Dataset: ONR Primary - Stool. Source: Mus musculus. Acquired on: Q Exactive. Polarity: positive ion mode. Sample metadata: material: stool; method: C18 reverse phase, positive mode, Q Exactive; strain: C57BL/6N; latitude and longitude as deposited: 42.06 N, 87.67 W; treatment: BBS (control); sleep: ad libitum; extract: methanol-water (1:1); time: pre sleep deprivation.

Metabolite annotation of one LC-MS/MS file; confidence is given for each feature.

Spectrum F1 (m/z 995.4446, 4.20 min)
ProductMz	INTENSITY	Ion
213.163	44	C16H21+
241.196	31
337.253	47
355.263	999
356.266	353
373.273	661	C24H37O3+
374.277	218
391.284	36
408.310	71
-> C48H76NaO16S2+; most likely C24H38O8S as [2M+Na]+. No structure assigned. Another ion of the same compound would help confirm this. Estimated probability 0.92.

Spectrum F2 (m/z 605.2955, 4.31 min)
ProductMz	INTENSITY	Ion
124.076	716	C7H10NO+
148.075	920	C9H10NO+
164.071	672	C9H10NO2+
166.086	939	C9H12NO2+
180.102	525	C10H14NO2+
271.142	593	C13H21NO5+•
297.122	515	C17H17N2O3+
301.154	857	C17H21N2O3+
311.138	868	C18H19N2O3+
313.154	993	C18H21N2O3+
337.117	666	C19H17N2O4+
339.134	787	C19H19N2O4+
436.223	999	C25H30N3O4+
462.202	732	C26H28N3O5+
-> C33H41N4O7+; most likely C33H40N4O7 as [M+H]+. No structure assigned. Estimated probability 0.96.

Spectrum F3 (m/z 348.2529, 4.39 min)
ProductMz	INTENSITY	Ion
67.055	49	C5H7+
69.070	49	C5H9+
70.066	36
81.070	113	C6H9+
93.070	47	C7H9+
95.086	104	C7H11+
105.070	32	C8H9+
107.085	54	C8H11+
121.101	37	C9H13+
173.118	83	C9H17O3+
228.049	33
331.190	38
333.183	39
348.252	999	precursor
-> Ion formula C21H34NO3+; adduct and structure open. Estimated probability 1.00.

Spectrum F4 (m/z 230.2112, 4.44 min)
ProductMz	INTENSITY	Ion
67.055	559	C5H7+
69.070	852	C5H9+
81.070	919	C6H9+
83.086	752	C6H11+
95.085	884	C7H11+
97.101	725	C7H13+
107.086	474	C8H11+
109.101	284	C8H13+
121.101	970	C9H13+
131.086	484
135.117	286	C10H15+ loss of C3H13NO2
177.163	999	C13H21+ loss of 2 H2O + NH3
195.174	698	C13H23O+ loss of H2O + NH3
213.164	553
-> Ion formula C13H28NO2+; adduct and structure open. Estimated probability 1.00.

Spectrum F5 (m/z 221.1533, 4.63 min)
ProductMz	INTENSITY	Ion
81.070	145	C6H9+
93.070	164	C7H9+
95.085	156	C7H11+
105.070	180	C8H9+
107.086	167	C8H11+
119.085	412	C9H11+
121.101	118	C9H13+
133.101	356	C10H13+ loss of C4H8O2
147.117	185	C11H15+ loss of C3H6O2
161.132	343	C12H17+ loss of C2H4O2
175.148	999	C13H19+ loss of CH2O2
193.159	116	C13H21O+ loss of CO
203.143	173	C14H19O+ loss of H2O
221.154	460	precursor
-> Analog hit: 8a-methyl-3,5-dimethylidene-dodecahydronaphtho[2,3-b]furan-2-one | C=C1C(=O)OC2CC3(C)CCCC(=C)C3CC12 | [M+H]+ | delta -12.0000 | -C. 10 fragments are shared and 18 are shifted. So [M+H]+ of C14H20O2. The formula is firmer than the structure.
